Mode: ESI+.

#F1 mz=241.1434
59.050 100 C3H7O+
99.044 85 C5H7O2+
125.096 47 C8H13O+
107.086 43 C8H11+
71.049 23 C4H7O+
95.049 20 C6H7O+
167.107 19 C10H15O2+ (loss of C3H6O2)
207.102 19 C12H15O3+ (loss of CH6O)
149.096 18 C10H13O+ (loss of C3H8O3)
123.081 17 C8H11O+
183.102 15 C10H15O3+ (loss of C3H6O)
143.107 15 C8H15O2+ (loss of C5H6O2)
165.091 15 C10H13O2+ (loss of C3H8O2)
179.107 13 C11H15O2+ (loss of C2H6O2)
137.096 13 C9H13O+
109.065 12 C7H9O+
207.138 12
121.101 11 C9H13+
85.065 10 C5H9O+
161.096 10 C11H13O+ (loss of C2H8O3)
223.133 9 C13H19O3+ (loss of H2O)
119.086 9 C9H11+
93.070 8 C7H9+
95.086 8 C7H11+
225.112 8 C12H17O4+ (loss of CH4)
81.070 8 C6H9+
83.049 7 C5H7O+
105.070 7 C8H9+
205.123 7 C13H17O2+ (loss of 2 H2O)
101.060 7 C5H9O2+
147.081 7 C10H11O+ (loss of C3H10O3)
81.034 7 C5H5O+
189.091 7 C12H13O2+ (loss of CH8O2)
97.101 6 C7H13+
97.065 6 C6H9O+
163.112 6 C11H15O+ (loss of C2H6O3)
Interpretation: The ion is C13H21O4+. RT = 2.7 min

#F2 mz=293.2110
155.107 100 C9H15O2+
109.101 89 C8H13+
173.117 87 C9H17O3+
153.091 82 C9H13O2+
99.044 63 C5H7O2+
125.096 56 C8H13O+
107.086 53 C8H11+
123.081 53 C8H11O+
127.112 47 C8H15O+
189.128 43 C13H17O+
137.046 40
209.117 39 C12H17O3+ (loss of C6H12)
95.086 37 C7H11+
149.096 36 C10H13O+
67.055 36 C5H7+
109.065 36 C7H9O+
165.127 35 C11H17O+
71.049 33 C4H7O+
275.149 32
99.080 32 C6H11O+
239.164 32 C14H23O3+ (loss of C4H6)
93.070 31 C7H9+
213.112 30
147.117 29 C11H15+
119.086 28 C9H11+
123.044 28 C7H7O2+
81.070 26 C6H9+
133.101 26 C10H13+
127.076 25 C7H11O2+
135.081 25 C9H11O+
137.096 24 C9H13O+
97.065 23 C6H9O+
111.080 21 C7H11O+
121.101 21 C9H13+
125.060 20 C7H9O2+
195.102 19 C11H15O3+ (loss of C7H14)
Interpretation: The ion is C18H29O3+. RT = 2.8 min

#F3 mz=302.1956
127.076 100 C7H11O2+
99.044 41 C5H7O2+
101.060 32 C5H9O2+
167.107 26 C10H15O2+
231.138 25 C15H19O2+ (loss of H9NO3)
83.049 24 C5H7O+
267.159 23 C15H23O4+ (loss of H2O + NH3)
249.148 18 C15H21O3+ (loss of 2 H2O + NH3)
189.128 13 C13H17O+
109.065 11 C7H9O+
191.107 11 C12H15O2+
180.102 11
173.096 9 C12H13O+
149.096 9 C10H13O+
171.117 8 C13H15+
153.091 8 C9H13O2+
107.086 8 C8H11+
128.079 8
213.128 8 C15H17O+ (loss of H11NO4)
93.070 7 C7H9+
170.057 7
185.118 7 C10H17O3+
97.065 7 C6H9O+
99.080 6 C6H11O+
109.101 6 C8H13+
71.049 5 C4H7O+
135.081 5 C9H11O+
111.081 5 C7H11O+
74.097 5
203.143 5 C14H19O+ (loss of CH9NO4)
267.123 5
145.101 5 C11H13+
95.049 5 C6H7O+
133.101 5 C10H13+
81.070 5 C6H9+
121.101 5 C9H13+
Interpretation: Ion C15H28NO5+, likely [M+NH4]+ of C15H24O5; structure open. RT = 2.8 min.
Possible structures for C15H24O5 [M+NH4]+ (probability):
14-hydroxypentadecane-2,5,8,11-tetrone, CC(=O)CCC(=O)CCC(=O)CCC(=O)CCC(C)O (0.15)
none of these (0.85)

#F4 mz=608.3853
89.060 100 C4H9O2+
133.086 57 C6H13O3+
87.044 13 C4H7O2+
177.112 12 C8H17O4+
90.063 5
134.089 4
131.071 3
Interpretation: Tentative: HO-PEG13-OH (C26H54O14, [M+NH4]+), OCCOCCOCCOCCOCCOCCOCCOCCOCCOCCOCCOCCOCCO, or a close isomer. RT = 2.8 min

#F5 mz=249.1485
159.080 100 C11H11O+ (loss of C4H10O2)
187.076 78 C12H11O2+ (loss of C3H10O)
131.086 61 C10H11+
189.091 41 C12H13O2+ (loss of C3H8O)
204.078 41
129.070 32 C10H9+
161.096 29 C11H13O+ (loss of C4H8O2)
231.102 27
157.065 23
171.081 21 C12H11O+ (loss of C3H10O2)
221.117 14 C13H17O3+ (loss of C2H4)
143.086 14 C11H11+
59.050 14 C3H7O+
216.078 14
199.076 13
144.057 12 C10H8O+•
160.084 12
141.070 12
128.062 12 C10H8+•
145.065 12 C10H9O+
133.101 11 C10H13+
170.073 10 C12H10O+•
188.078 10
173.060 10
189.128 9 C13H17O+ (loss of C2H4O2)
149.096 8 C10H13O+
105.070 8 C8H9+
219.102 8 C13H15O3+ (loss of C2H6)
203.071 8
133.065 8 C9H9O+
169.076 8
107.086 8 C8H11+
91.054 7 C7H7+
123.081 7 C8H11O+
175.076 7 C11H11O2+ (loss of C4H10O)
109.065 7 C7H9O+
Interpretation: The ion is C15H21O3+. RT = 2.8 min

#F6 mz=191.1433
133.101 100 C10H13+ (loss of C3H6O)
191.143 89 precursor
135.081 61 C9H11O+ (loss of C4H8)
173.133 60 C13H17+ (loss of H2O)
131.086 37 C10H11+ (loss of C3H8O)
107.086 30 C8H11+ (loss of C5H8O)
105.070 27 C8H9+ (loss of C5H10O)
109.101 23 C8H13+ (loss of C5H6O)
149.133 23 C11H17+ (loss of C2H2O)
147.117 22 C11H15+ (loss of C2H4O)
121.101 21 C9H13+ (loss of C4H6O)
119.086 21 C9H11+ (loss of C4H8O)
93.070 20 C7H9+ (loss of C6H10O)
145.101 20 C11H13+ (loss of C2H6O)
149.096 16 C10H13O+ (loss of C3H6)
69.070 14 C5H9+
121.065 13 C8H9O+ (loss of C5H10)
95.086 13 C7H11+ (loss of C6H8O)
109.065 11 C7H9O+ (loss of C6H10)
95.049 11 C6H7O+ (loss of C7H12)
91.054 10 C7H7+
81.070 10 C6H9+
134.105 9
158.109 9
97.065 9 C6H9O+ (loss of C7H10)
146.060 9
83.086 8 C6H11+
175.112 8 C12H15O+ (loss of CH4)
174.136 7
135.117 7 C10H15+ (loss of C3H4O)
71.049 6 C4H7O+
123.081 6 C8H11O+ (loss of C5H8)
117.070 6 C9H9+ (loss of C4H10O)
67.055 6 C5H7+
85.065 5 C5H9O+
147.081 5 C10H11O+ (loss of C3H8)
Interpretation: The ion is C13H19O+. RT = 2.8 min

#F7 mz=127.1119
109.101 100 C8H13+ (loss of H2O)
69.070 40 C5H9+ (loss of C3H6O)
67.055 26 C5H7+ (loss of C3H8O)
81.070 10 C6H9+ (loss of C2H6O)
71.049 10 C4H7O+ (loss of C4H8)
110.105 10
83.049 7 C5H7O+ (loss of C3H8)
82.065 5
127.112 4 precursor
Interpretation: The ion is C8H15O+. RT = 2.8 min

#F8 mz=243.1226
207.102 100 C12H15O3+ (loss of 2 H2O)
183.102 78 C10H15O3+ (loss of C2H4O2)
95.049 53 C6H7O+
179.107 53 C11H15O2+ (loss of CH2O2 + H2O)
101.060 39 C5H9O2+
161.096 35 C11H13O+ (loss of CH6O4)
59.050 33 C3H7O+
99.044 32 C5H7O2+
123.081 27 C8H11O+
165.091 23 C10H13O2+ (loss of C2H6O3)
147.081 19 C10H11O+ (loss of C2H8O4)
167.107 18 C10H15O2+ (loss of C2H4O3)
189.091 18 C12H13O2+ (loss of 3 H2O)
119.086 18 C9H11+
125.096 18 C8H13O+
111.081 17 C7H11O+
225.112 17 C12H17O4+ (loss of H2O)
243.123 17 precursor
207.138 17
129.055 16 C6H9O3+
71.049 15 C4H7O+
107.086 15 C8H11+
97.065 15 C6H9O+
208.105 15
151.112 15 C10H15O+ (loss of C2H4O4)
149.096 15 C10H13O+ (loss of C2H6O4)
81.070 15 C6H9+
95.085 13 C7H11+
109.101 12 C8H13+
143.107 12 C8H15O2+
93.070 11 C7H9+
137.096 10 C9H13O+
109.065 10 C7H9O+
121.101 10 C9H13+
133.101 10 C10H13+
184.105 9
Interpretation: The ion is C12H19O5+. RT = 2.8 min

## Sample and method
Species: Homo sapiens
MS platform: Q Exactive
Study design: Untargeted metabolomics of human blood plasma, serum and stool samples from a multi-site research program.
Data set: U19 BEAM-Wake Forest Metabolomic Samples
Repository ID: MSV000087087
